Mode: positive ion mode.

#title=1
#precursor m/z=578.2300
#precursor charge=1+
72.0811 (rel. int. 100) C4H10N+
74.0603 (rel. int. 11) C3H8NO+
84.0445 (rel. int. 5) C4H6NO+
129.0659 (rel. int. 8) C5H9N2O2+
134.0447 (rel. int. 13) C4H8NO4+
171.0764 (rel. int. 16) C7H11N2O3+
187.1076 (rel. int. 9) C8H15N2O3+
189.0872 (rel. int. 15) C7H13N2O4+
201.1234 (rel. int. 13) C9H17N2O3+
217.0821 (rel. int. 50) C8H13N2O5+
227.0663 (rel. int. 5) C9H11N2O5+
229.1183 (rel. int. 19) C10H17N2O4+
245.0768 (rel. int. 33) C9H13N2O6+
263.0871 (rel. int. 9) C9H15N2O7+
270.1441 (rel. int. 5) C12H20N3O4+
288.1547 (rel. int. 5) C12H22N3O5+
316.1503 (rel. int. 12) C13H22N3O6+
362.1559 (rel. int. 6) C14H24N3O8+
END
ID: Ion C22H36N5O13+, likely [M+H]+ of C22H35N5O13; structure open. Likely class: Carboxylic acids and derivatives. Estimated probability 1.00. Observed at 37 s.
Chance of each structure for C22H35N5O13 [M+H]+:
- CC(C)C(NC(=O)C(CC(=O)O)NC(=O)C(N)C(C)O)C(=O)NC(CCC(=O)O)C(=O)NC(CC(=O)O)C(=O)O (in silico): 0.13
- CC(C)C(NC(=O)C(CCC(=O)O)NC(=O)C(N)CO)C(=O)NC(CCC(=O)O)C(=O)NC(CC(=O)O)C(=O)O (in silico): 0.03
- none of these: 0.84

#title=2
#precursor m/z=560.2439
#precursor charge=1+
110.0713 (rel. int. 5) C5H8N3+
156.0268 (rel. int. 6)
178.0588 (rel. int. 6) C6H9N3NaO2+
194.0900 (rel. int. 13) C7H13N3NaO2+
195.0740 (rel. int. 23) C7H12N2NaO3+
262.1523 (rel. int. 22) C12H21N3NaO2+
289.1631 (rel. int. 4)
290.1459 (rel. int. 4) C10H20N5O5+
308.1576 (rel. int. 37)
399.2114 (rel. int. 69)
400.2144 (rel. int. 8)
427.2064 (rel. int. 100)
428.2090 (rel. int. 13)
445.2173 (rel. int. 11) C19H30N6NaO5+
560.2440 (rel. int. 71) precursor
END
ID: Ion C23H35N7NaO8+, likely [M+Na]+ of C23H35N7O8; structure open. Estimated probability 0.99. Observed at 37 s.
Chance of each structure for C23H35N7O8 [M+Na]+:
- CC(C)CC(NC(=O)C1CCCN1C(=O)CN)C(=O)NC(Cc1cnc[nH]1)C(=O)NC(CC(=O)O)C(=O)O (in silico): 0.07
- CCC(C)C(NC(=O)C1CCCN1C(=O)CN)C(=O)NC(Cc1cnc[nH]1)C(=O)NC(CC(=O)O)C(=O)O (in silico): 0.03
- none of these: 0.90

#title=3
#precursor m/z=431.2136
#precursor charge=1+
70.0654 (rel. int. 100) C4H8N+
72.0811 (rel. int. 16) C4H10N+
80.9481 (rel. int. 8)
148.0605 (rel. int. 8) C5H10NO4+
157.0973 (rel. int. 14) C7H13N2O2+
169.1336 (rel. int. 24) C9H17N2O+
185.0921 (rel. int. 22) C8H13N2O3+
197.1284 (rel. int. 20) C10H17N2O2+
217.0820 (rel. int. 10) C8H13N2O5+
235.0925 (rel. int. 26) C8H15N2O6+
332.1452 (rel. int. 44) C13H22N3O7+
431.2135 (rel. int. 24) precursor
END
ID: Ion C18H31N4O8+, likely [M+H]+ of C18H30N4O8; structure open. Likely class: Polypeptides. Estimated probability 0.99. Observed at 38 s.
Chance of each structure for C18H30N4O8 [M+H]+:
- CC(C)C(N)C(=O)N1CCCC1C(=O)NC(CO)C(=O)NC(CCC(=O)O)C(=O)O (in silico): 0.20
- none of these: 0.80

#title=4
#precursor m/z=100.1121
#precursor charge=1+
55.0548 (rel. int. 48) C4H7+
56.0500 (rel. int. 8) C3H6N+
83.0857 (rel. int. 100) C6H11+
100.1121 (rel. int. 24) precursor
END
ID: Composition C6H14N+; not identified further. Estimated probability 1.00. Observed at 38 s.

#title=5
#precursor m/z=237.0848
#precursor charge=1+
70.0654 (rel. int. 3) C4H8N+
132.9872 (rel. int. 3)
138.0526 (rel. int. 22) C5H9NNaO2+
140.0318 (rel. int. 61) C4H7NNaO3+
140.0681 (rel. int. 15) C5H11NNaO2+
194.1288 (rel. int. 4)
237.0848 (rel. int. 100) precursor
END
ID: Ion C9H14N2NaO4+, likely [M+Na]+ of C9H14N2O4; structure open. Estimated probability 0.98. Observed at 39 s.
Chance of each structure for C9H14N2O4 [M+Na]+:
- 1-(2-acetamidoacetyl)pyrrolidine-2-carboxylic acid, CC(=O)NCC(=O)N1CCCC1C(=O)O: 0.10
- CC(NC=O)C(=O)N1CCCC1C(=O)O (in silico): 0.04
- none of these: 0.86

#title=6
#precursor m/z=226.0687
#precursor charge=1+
70.0655 (rel. int. 37) C4H8N+
83.0605 (rel. int. 4)
84.0445 (rel. int. 26) C4H6NO+
90.9766 (rel. int. 18)
109.0259 (rel. int. 10) C4H6NaO2+
110.0712 (rel. int. 12)
112.0758 (rel. int. 5) C6H10NO+
116.0706 (rel. int. 35) C5H10NO2+
126.0527 (rel. int. 49) C4H9NNaO2+
127.0866 (rel. int. 6)
129.1022 (rel. int. 4)
156.0767 (rel. int. 4)
181.0972 (rel. int. 18)
208.0559 (rel. int. 4)
208.0970 (rel. int. 4)
209.0923 (rel. int. 36)
209.1276 (rel. int. 14)
226.0686 (rel. int. 100) precursor
END
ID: Composition C8H13NNaO5+; not identified further. May be an in-source fragment. Estimated probability 0.96. Observed at 40 s.

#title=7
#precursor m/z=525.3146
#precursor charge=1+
70.0655 (rel. int. 99) C4H8N+
72.0811 (rel. int. 10) C4H10N+
112.0869 (rel. int. 18) C5H10N3+
115.0866 (rel. int. 12) C5H11N2O+
116.0704 (rel. int. 7) C5H10NO2+
157.1086 (rel. int. 6) C6H13N4O+
169.1104 (rel. int. 12)
169.1335 (rel. int. 64) C9H17N2O+
173.0922 (rel. int. 15) C7H13N2O3+
197.1038 (rel. int. 9) C8H13N4O2+
197.1282 (rel. int. 14) C10H17N2O2+
210.0500 (rel. int. 19)
239.1505 (rel. int. 10) C11H19N4O2+
312.1659 (rel. int. 13) C13H22N5O4+
329.1935 (rel. int. 6) C13H25N6O4+
353.2293 (rel. int. 17) C16H29N6O3+
428.2634 (rel. int. 6)
525.3145 (rel. int. 100) precursor
END
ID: Ion C23H41N8O6+, likely [M+H]+ of C23H40N8O6; structure open. Likely class: Polypeptides. Estimated probability 0.99. Observed at 40 s.
Chance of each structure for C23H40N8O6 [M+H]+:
- CC(C)C(NC(=O)C1CCCN1)C(=O)NC(CCCNC(=N)N)C(=O)NCC(=O)N1CCCC1C(=O)O (in silico): 0.15
- none of these: 0.85

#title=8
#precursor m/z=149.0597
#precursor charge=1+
56.0500 (rel. int. 4)
70.0654 (rel. int. 11)
79.0544 (rel. int. 44) C6H7+
84.0445 (rel. int. 14)
86.0601 (rel. int. 5)
93.0699 (rel. int. 14) C7H9+
102.0550 (rel. int. 5)
103.0542 (rel. int. 100) C8H7+
104.0577 (rel. int. 4)
107.0491 (rel. int. 54) C7H7O+
116.0706 (rel. int. 6)
121.0648 (rel. int. 9) C8H9O+
131.0490 (rel. int. 10) C9H7O+
149.0598 (rel. int. 6) precursor
END
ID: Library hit: Cinnamic acid; C9H8O2; [M+H]+; O=C(O)C=Cc1ccccc1. Regioisomers cannot be ruled out by MS2. Observed at 41 s.

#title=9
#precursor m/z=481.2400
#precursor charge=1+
70.0654 (rel. int. 28) C4H8N+
110.0713 (rel. int. 100) C5H8N3+
138.0662 (rel. int. 8) C6H8N3O+
156.0769 (rel. int. 8) C6H10N3O2+
183.1492 (rel. int. 13) C10H19N2O+
251.1502 (rel. int. 5) C12H19N4O2+
253.0930 (rel. int. 12) C10H13N4O4+
271.1035 (rel. int. 55) C10H15N4O5+
279.1449 (rel. int. 5)
348.2032 (rel. int. 7)
481.2405 (rel. int. 10) precursor
END
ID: Ion C21H33N6O7+, likely [M+H]+ of C21H32N6O7; structure open. Estimated probability 1.00. Observed at 41 s.
Chance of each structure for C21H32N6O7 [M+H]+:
- CC(C)CC(NC(=O)C1CCCN1)C(=O)NC(Cc1cnc[nH]1)C(=O)NC(CC(=O)O)C(=O)O (in silico): 0.14
- CCC(C)C(NC(=O)C1CCCN1)C(=O)NC(Cc1cnc[nH]1)C(=O)NC(CC(=O)O)C(=O)O (in silico): 0.06
- none of these: 0.80

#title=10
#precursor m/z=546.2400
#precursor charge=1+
70.0655 (rel. int. 100) C4H8N+
148.0603 (rel. int. 6) C5H10NO4+
157.0973 (rel. int. 20) C7H13N2O2+
185.0921 (rel. int. 29) C8H13N2O3+
187.1078 (rel. int. 13) C8H15N2O3+
235.0927 (rel. int. 22) C8H15N2O6+
314.1342 (rel. int. 5) C13H20N3O6+
332.1452 (rel. int. 64) C13H22N3O7+
333.1490 (rel. int. 5)
END
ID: Ion C22H36N5O11+, likely [M+H]+ of C22H35N5O11; structure open. Likely class: Polypeptides. Estimated probability 0.97. Observed at 43 s.
Chance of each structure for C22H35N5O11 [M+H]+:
- CC(C)C(NC(=O)C(N)CC(=O)O)C(=O)N1CCCC1C(=O)NC(CO)C(=O)NC(CCC(=O)O)C(=O)O (in silico): 0.22
- none of these: 0.78

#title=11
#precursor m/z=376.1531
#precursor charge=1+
56.0500 (rel. int. 4) C3H6N+
70.0655 (rel. int. 100) C4H8N+
84.0445 (rel. int. 17) C4H6NO+
84.0809 (rel. int. 5) C5H10N+
86.0965 (rel. int. 12) C5H12N+
102.0551 (rel. int. 10) C4H8NO2+
104.0529 (rel. int. 33) C4H10NS+
129.1020 (rel. int. 7) C6H13N2O+
133.0318 (rel. int. 24) C5H9O2S+
150.0584 (rel. int. 93) C5H12NO2S+
181.0972 (rel. int. 79) C9H13N2O2+
199.1077 (rel. int. 4) C9H15N2O3+
201.1233 (rel. int. 8) C9H17N2O3+
209.0922 (rel. int. 57) C10H13N2O3+
214.1076 (rel. int. 11) C10H16NO4+
247.1105 (rel. int. 11) C10H19N2O3S+
263.0873 (rel. int. 5)
340.1333 (rel. int. 4) C15H22N3O4S+
END
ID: Ion C15H26N3O6S+, likely [M+H]+ of C15H25N3O6S; structure open. Estimated probability 0.92. Observed at 45 s.
Chance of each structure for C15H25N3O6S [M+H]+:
- Glu-Pro-Met, CSCCC(NC(=O)C1CCCN1C(=O)C(N)CCC(=O)O)C(=O)O: 0.14
- none of these: 0.86

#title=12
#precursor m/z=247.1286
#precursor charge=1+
69.0702 (rel. int. 14) C5H9+
70.0654 (rel. int. 12) C4H8N+
84.0809 (rel. int. 14) C5H10N+
86.0965 (rel. int. 100) C5H12N+
88.0393 (rel. int. 54) C3H6NO2+
98.0237 (rel. int. 8) C4H4NO2+
110.0237 (rel. int. 8) C5H4NO2+
116.0707 (rel. int. 6) C5H10NO2+
132.1019 (rel. int. 68) C6H14NO2+
141.1022 (rel. int. 40) C7H13N2O+
156.1019 (rel. int. 15) C8H14NO2+
166.0863 (rel. int. 35) C9H12NO2+
183.1128 (rel. int. 12) C9H15N2O2+
187.1076 (rel. int. 20) C8H15N2O3+
201.1233 (rel. int. 77) C9H17N2O3+
212.0917 (rel. int. 27) C10H14NO4+
229.1181 (rel. int. 9) C10H17N2O4+
247.1296 (rel. int. 13) precursor
END
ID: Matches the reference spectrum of aspartylleucine. Formula C10H18N2O5, ion [M+H]+, structure CC(C)CC(NC(=O)C(N)CC(=O)O)C(=O)O. Regioisomers cannot be ruled out by MS2. Observed at 46 s.

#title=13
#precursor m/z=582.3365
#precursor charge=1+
70.0654 (rel. int. 86) C4H8N+
72.0810 (rel. int. 21) C4H10N+
112.0869 (rel. int. 28) C5H10N3+
115.0864 (rel. int. 11) C5H11N2O+
127.0866 (rel. int. 89) C6H11N2O+
152.0819 (rel. int. 10) C7H10N3O+
155.0815 (rel. int. 100) C7H11N2O2+
169.1086 (rel. int. 12) C7H13N4O+
169.1332 (rel. int. 14) C9H17N2O+
173.0920 (rel. int. 13) C7H13N2O3+
197.1033 (rel. int. 11) C8H13N4O2+
216.0715 (rel. int. 9)
226.1547 (rel. int. 11) C11H20N3O2+
254.1498 (rel. int. 9) C12H20N3O3+
312.1669 (rel. int. 10)
410.2513 (rel. int. 12) C18H32N7O4+
467.1978 (rel. int. 8) C18H27N8O7+
582.3354 (rel. int. 77) precursor
END
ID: Ion C25H44N9O7+, likely [M+H]+ of C25H43N9O7; structure open. Estimated probability 0.98. Observed at 48 s.

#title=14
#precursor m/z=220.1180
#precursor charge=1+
60.0448 (rel. int. 67)
70.0654 (rel. int. 11)
72.0446 (rel. int. 8) C3H6NO+
85.0648 (rel. int. 9) C5H9O+
86.0965 (rel. int. 39) C5H12N+
90.0550 (rel. int. 100) C3H8NO2+
98.0237 (rel. int. 8) C4H4NO2+
103.0754 (rel. int. 9) C5H11O2+
116.0342 (rel. int. 13) C4H6NO3+
124.0756 (rel. int. 13) C7H10NO+
132.1019 (rel. int. 48)
133.1052 (rel. int. 7)
142.0863 (rel. int. 7) C7H12NO2+
173.1285 (rel. int. 27)
174.1319 (rel. int. 6)
184.0968 (rel. int. 23) C9H14NO3+
202.1073 (rel. int. 31) C9H16NO4+
220.1182 (rel. int. 28) precursor
END
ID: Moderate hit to pantothenic acid, CC(C)(CO)C(O)C(=O)NCCC(=O)O; C9H17NO5 as [M+H]+. The formula is firmer than the structure. Observed at 49 s.

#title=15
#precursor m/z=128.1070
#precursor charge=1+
55.0547 (rel. int. 6) C4H7+
55.9349 (rel. int. 6)
60.0448 (rel. int. 26) C2H6NO+
69.0702 (rel. int. 81) C5H9+
70.0654 (rel. int. 10) C4H8N+
72.0447 (rel. int. 33) C3H6NO+
82.0653 (rel. int. 59) C5H8N+
84.0445 (rel. int. 7) C4H6NO+
84.0808 (rel. int. 10) C5H10N+
86.0965 (rel. int. 100) C5H12N+
100.0242 (rel. int. 7)
105.0033 (rel. int. 7)
128.1069 (rel. int. 68) precursor
END
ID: Composition C7H14NO+; not identified further. Estimated probability 0.99. Observed at 50 s.

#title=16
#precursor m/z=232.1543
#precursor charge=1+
60.0812 (rel. int. 10) C3H10N+
70.0654 (rel. int. 4)
74.0603 (rel. int. 11)
85.0285 (rel. int. 100) C4H5O2+
114.0550 (rel. int. 7)
173.0808 (rel. int. 17) C8H13O4+
232.1543 (rel. int. 33) precursor
END
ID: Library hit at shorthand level: CAR 4:0 | C11H22NO4 | [M]+. Branching and the place of the chain on the backbone are not determined. Observed at 50 s.

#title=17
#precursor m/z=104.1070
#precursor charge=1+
56.0500 (rel. int. 3) C3H6N+
58.0656 (rel. int. 4) C3H8N+
60.0812 (rel. int. 19) C3H10N+
61.0111 (rel. int. 7)
69.0702 (rel. int. 14) C5H9+
86.0965 (rel. int. 2) C5H12N+
87.0441 (rel. int. 2)
87.0805 (rel. int. 2) C5H11O+
104.1070 (rel. int. 100) precursor
END
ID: Composition C5H14NO+; not identified further. May be an in-source fragment. Estimated probability 0.99. Observed at 53 s.

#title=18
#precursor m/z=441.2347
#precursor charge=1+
70.0654 (rel. int. 99) C4H8N+
86.0965 (rel. int. 8) C5H12N+
132.0765 (rel. int. 6) C4H10N3O2+
169.1336 (rel. int. 20) C9H17N2O+
185.1648 (rel. int. 5) C10H21N2O+
197.1283 (rel. int. 7) C10H17N2O2+
212.1027 (rel. int. 11) C9H14N3O3+
229.1294 (rel. int. 23) C9H17N4O3+
230.1131 (rel. int. 13) C9H16N3O4+
245.1130 (rel. int. 100) C10H17N2O5+
246.1162 (rel. int. 4)
END
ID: Ion C20H33N4O7+, likely [M+H]+ of C20H32N4O7; structure open. Estimated probability 0.95. Observed at 56 s.
Chance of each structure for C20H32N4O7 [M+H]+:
- CC(C)C(NC(=O)C1CCCN1)C(=O)N1CCCC1C(=O)NC(CCC(=O)O)C(=O)O (in silico): 0.16
- CC(C)C(N)C(=O)N1CCCC1C(=O)N1CCCC1C(=O)NC(CCC(=O)O)C(=O)O (in silico): 0.03
- none of these: 0.81

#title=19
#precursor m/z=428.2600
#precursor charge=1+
70.0654 (rel. int. 14) C4H8N+
72.0810 (rel. int. 29) C4H10N+
112.0870 (rel. int. 5) C5H10N3+
113.0710 (rel. int. 4) C5H9N2O+
115.0866 (rel. int. 9) C5H11N2O+
116.0706 (rel. int. 13) C5H10NO2+
127.0865 (rel. int. 4) C6H11N2O+
155.0814 (rel. int. 4) C7H11N2O2+
169.1085 (rel. int. 7) C7H13N4O+
173.0921 (rel. int. 29) C7H13N2O3+
185.1032 (rel. int. 6) C7H13N4O2+
197.1031 (rel. int. 6) C8H13N4O2+
197.1283 (rel. int. 8) C10H17N2O2+
239.1502 (rel. int. 40) C11H19N4O2+
256.1768 (rel. int. 12) C11H22N5O2+
312.1660 (rel. int. 9) C13H22N5O4+
331.2083 (rel. int. 5) C13H27N6O4+
428.2615 (rel. int. 100) precursor
END
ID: Ion C18H34N7O5+, likely [M+H]+ of C18H33N7O5; structure open. Estimated probability 1.00. Observed at 57 s.
Chance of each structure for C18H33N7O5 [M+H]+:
- CC(C)C(N)C(=O)NC(CCCNC(=N)N)C(=O)NCC(=O)N1CCCC1C(=O)O (in silico): 0.17
- none of these: 0.83

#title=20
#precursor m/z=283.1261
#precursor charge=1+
70.0654 (rel. int. 46) C4H8N+
72.0811 (rel. int. 4) C4H10N+
84.0445 (rel. int. 14) C4H6NO+
84.0806 (rel. int. 4) C5H10N+
86.0965 (rel. int. 20) C5H12N+
110.0714 (rel. int. 10)
116.0705 (rel. int. 6) C5H10NO2+
128.0705 (rel. int. 9) C6H10NO2+
132.1019 (rel. int. 13) C6H14NO2+
136.0759 (rel. int. 4) C8H10NO+
137.0790 (rel. int. 3)
152.0317 (rel. int. 18) C5H7NNaO3+
154.0839 (rel. int. 9) C6H13NNaO2+
166.0841 (rel. int. 6) C7H13NNaO2+
170.0424 (rel. int. 33) C5H9NNaO4+
197.1284 (rel. int. 16) C10H17N2O2+
243.1334 (rel. int. 10) C11H19N2O4+
283.1262 (rel. int. 100) precursor
END
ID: Ion C11H20N2NaO5+, likely [M+Na]+ of C11H20N2O5; structure open. Estimated probability 0.97. Observed at 62 s.

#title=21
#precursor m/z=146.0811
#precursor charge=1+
60.0448 (rel. int. 16) C2H6NO+
68.0498 (rel. int. 100) C4H6N+
69.0701 (rel. int. 34) C5H9+
72.0446 (rel. int. 23) C3H6NO+
84.0808 (rel. int. 71) C5H10N+
85.0760 (rel. int. 15)
86.0601 (rel. int. 98) C4H8NO+
86.0964 (rel. int. 68)
87.0440 (rel. int. 17) C4H7O2+
87.0805 (rel. int. 14) C5H11O+
104.1069 (rel. int. 40)
113.0708 (rel. int. 21)
114.0549 (rel. int. 47) C5H8NO2+
119.0491 (rel. int. 19)
122.0191 (rel. int. 28)
128.1068 (rel. int. 29)
130.0862 (rel. int. 27)
146.0811 (rel. int. 33) precursor
END
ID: Ion C6H12NO3+, likely [M+H]+ of C6H11NO3; structure open. Estimated probability 0.84. Observed at 65 s.

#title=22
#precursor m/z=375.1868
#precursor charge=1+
70.0654 (rel. int. 100) C4H8N+
84.0445 (rel. int. 61) C4H6NO+
86.0965 (rel. int. 77) C5H12N+
87.0553 (rel. int. 39) C3H7N2O+
102.0550 (rel. int. 80) C4H8NO2+
104.0527 (rel. int. 24)
129.1021 (rel. int. 26) C6H13N2O+
132.1018 (rel. int. 29) C6H14NO2+
150.0583 (rel. int. 87)
181.0610 (rel. int. 29) C8H9N2O3+
181.0971 (rel. int. 53) C9H13N2O2+
185.0555 (rel. int. 21) C7H9N2O4+
199.0711 (rel. int. 36) C8H11N2O4+
209.0917 (rel. int. 50) C10H13N2O3+
216.0977 (rel. int. 68) C8H14N3O4+
226.0824 (rel. int. 57) C9H12N3O4+
244.0929 (rel. int. 51) C9H14N3O5+
294.1447 (rel. int. 33) C14H20N3O4+
END
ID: Ion C15H27N4O7+, likely [M+H]+ of C15H26N4O7; structure open. Estimated probability 0.99. Observed at 73 s.

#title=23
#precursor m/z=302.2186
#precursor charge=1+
60.0561 (rel. int. 16)
70.0654 (rel. int. 100) C4H8N+
84.0445 (rel. int. 5) C4H6NO+
84.0811 (rel. int. 7) C5H10N+
86.0966 (rel. int. 13) C5H12N+
88.0394 (rel. int. 7) C3H6NO2+
110.0711 (rel. int. 6) C5H8N3+
112.0868 (rel. int. 13) C5H10N3+
113.0595 (rel. int. 6) C6H9O2+
130.0650 (rel. int. 8) C9H8N+
140.0817 (rel. int. 5) C6H10N3O+
144.0807 (rel. int. 22) C10H10N+
157.1082 (rel. int. 10) C6H13N4O+
170.0604 (rel. int. 13)
242.1875 (rel. int. 7)
243.1702 (rel. int. 11) C12H23N2O3+
285.1920 (rel. int. 25) C13H25N4O3+
302.2180 (rel. int. 81) precursor
END
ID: Ion C13H28N5O3+, likely [M+H]+ of C13H27N5O3; structure open. Likely class: Carboxylic acids and derivatives. Estimated probability 0.99. Observed at 75 s.

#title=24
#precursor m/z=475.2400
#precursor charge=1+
70.0291 (rel. int. 14) C3H4NO+
70.0655 (rel. int. 18) C4H8N+
72.0811 (rel. int. 63) C4H10N+
84.0445 (rel. int. 16) C4H6NO+
84.0808 (rel. int. 28) C5H10N+
86.0965 (rel. int. 100) C5H12N+
102.0549 (rel. int. 14) C4H8NO2+
110.0715 (rel. int. 14) C5H8N3+
129.1022 (rel. int. 34) C6H13N2O+
130.0499 (rel. int. 43) C5H8NO3+
148.0606 (rel. int. 28) C5H10NO4+
185.1651 (rel. int. 70) C10H21N2O+
199.0701 (rel. int. 4)
213.1597 (rel. int. 22) C11H21N2O2+
217.0825 (rel. int. 21) C8H13N2O5+
240.1357 (rel. int. 5)
245.0768 (rel. int. 15) C9H13N2O6+
263.0869 (rel. int. 99) C9H15N2O7+
END
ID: Ion C20H35N4O9+, likely [M+H]+ of C20H34N4O9; structure open. Estimated probability 0.96. Observed at 78 s.

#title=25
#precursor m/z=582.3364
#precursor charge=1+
70.0654 (rel. int. 100) C4H8N+
72.0811 (rel. int. 21) C4H10N+
84.0810 (rel. int. 7) C5H10N+
112.0870 (rel. int. 23) C5H10N3+
115.0865 (rel. int. 11) C5H11N2O+
127.0866 (rel. int. 59) C6H11N2O+
129.1023 (rel. int. 15) C6H13N2O+
147.1130 (rel. int. 7) C6H15N2O2+
152.0818 (rel. int. 6) C7H10N3O+
155.0813 (rel. int. 74) C7H11N2O2+
169.1085 (rel. int. 7) C7H13N4O+
169.1334 (rel. int. 30) C9H17N2O+
173.0929 (rel. int. 6) C7H13N2O3+
197.1036 (rel. int. 5) C8H13N4O2+
226.1547 (rel. int. 6) C11H20N3O2+
254.1493 (rel. int. 6) C12H20N3O3+
312.1661 (rel. int. 13) C13H22N5O4+
582.3389 (rel. int. 61) precursor
END
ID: Ion C25H44N9O7+, likely [M+H]+ of C25H43N9O7; structure open. Likely class: Polypeptides. Estimated probability 0.99. Observed at 78 s.

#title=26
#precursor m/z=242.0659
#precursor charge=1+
60.0448 (rel. int. 5) C2H6NO+
70.0655 (rel. int. 15) C4H8N+
84.0445 (rel. int. 4) C4H6NO+
86.0964 (rel. int. 5)
88.0393 (rel. int. 12) C3H6NO2+
106.0498 (rel. int. 22) C3H8NO3+
110.0713 (rel. int. 5)
128.0705 (rel. int. 10) C6H10NO2+
137.0233 (rel. int. 100) C7H5O3+
END
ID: Ion C10H12NO6+, likely [M+H]+ of C10H11NO6; structure open. Estimated probability 0.96. Observed at 81 s.
Chance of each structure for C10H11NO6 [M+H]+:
- N-(2,3-Dihydroxybenzoyl)-serine, O=C(NC(CO)C(=O)O)c1cccc(O)c1O: 0.52
- 2-[(2,4-dihydroxybenzoyl)amino]-3-hydroxypropanoic acid, O=C(NC(CO)C(=O)O)c1ccc(O)cc1O: 0.14
- 2-[(2,6-dihydroxybenzoyl)amino]-3-hydroxypropanoic acid, O=C(NC(CO)C(=O)O)c1c(O)cccc1O: 0.07
- none of these: 0.27

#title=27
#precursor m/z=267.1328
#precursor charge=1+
56.0499 (rel. int. 6) C3H6N+
70.0653 (rel. int. 25) C4H8N+
72.0812 (rel. int. 6) C4H10N+
74.0602 (rel. int. 100) C3H8NO+
84.0809 (rel. int. 13) C5H10N+
86.0969 (rel. int. 4) C5H12N+
110.0711 (rel. int. 12)
120.0807 (rel. int. 43) C8H10N+
129.1021 (rel. int. 11) C6H13N2O+
136.0619 (rel. int. 13)
136.0759 (rel. int. 5) C8H10NO+
166.0864 (rel. int. 48) C9H12NO2+
221.1281 (rel. int. 10) C12H17N2O2+
227.0800 (rel. int. 5)
248.9001 (rel. int. 6)
249.1224 (rel. int. 4) C13H17N2O3+
267.1317 (rel. int. 55) precursor
END
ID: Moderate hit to H-Thr-Phe-OH, C(C)(O)C(N)C(=O)NC(Cc1ccccc1)C(=O)O; C13H18N2O4 as [M+H]+. The formula is firmer than the structure. Observed at 84 s.

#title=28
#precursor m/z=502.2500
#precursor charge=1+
70.0654 (rel. int. 46) C4H8N+
72.0810 (rel. int. 30) C4H10N+
86.0964 (rel. int. 6) C5H12N+
132.0767 (rel. int. 9) C4H10N3O2+
187.1076 (rel. int. 100) C8H15N2O3+
188.1108 (rel. int. 5)
199.0714 (rel. int. 6) C8H11N2O4+
243.1097 (rel. int. 6) C9H15N4O4+
END
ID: Composition C21H36N5O9+; not identified further. Estimated probability 1.00. Observed at 84 s.

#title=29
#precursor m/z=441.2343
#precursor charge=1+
70.0654 (rel. int. 100) C4H8N+
72.0810 (rel. int. 7) C4H10N+
86.0965 (rel. int. 8) C5H12N+
116.0705 (rel. int. 9) C5H10NO2+
169.1336 (rel. int. 32) C9H17N2O+
185.0921 (rel. int. 5) C8H13N2O3+
185.1652 (rel. int. 5) C10H21N2O+
197.1284 (rel. int. 13) C10H17N2O2+
199.1080 (rel. int. 5) C9H15N2O3+
213.0874 (rel. int. 9) C9H13N2O4+
213.1236 (rel. int. 5) C10H17N2O3+
215.1391 (rel. int. 38) C10H19N2O3+
227.1025 (rel. int. 25) C10H15N2O4+
230.1136 (rel. int. 46) C9H16N3O4+
245.1132 (rel. int. 22) C10H17N2O5+
326.1712 (rel. int. 9) C15H24N3O5+
END
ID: Ion C20H33N4O7+, likely [M+H]+ of C20H32N4O7; structure open. Estimated probability 0.93. Observed at 86 s.
Chance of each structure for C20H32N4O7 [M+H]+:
- CC(C)C(NC(=O)C1CCCN1C(=O)C(CCC(=O)O)NC(=O)C1CCCN1)C(=O)O (in silico): 0.17
- CC(C)C(NC(=O)C1CCCN1C(=O)C1CCCN1C(=O)C(N)CCC(=O)O)C(=O)O (in silico): 0.05
- none of these: 0.78

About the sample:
Organism: Escherichia coli
Acquired on: Q Exactive
Preparation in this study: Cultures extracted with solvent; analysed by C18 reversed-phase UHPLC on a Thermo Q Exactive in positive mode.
Method: C18 RP-UHPLC positive, Q Exactive
Data set: cheese cultures - Jan 2018
Repository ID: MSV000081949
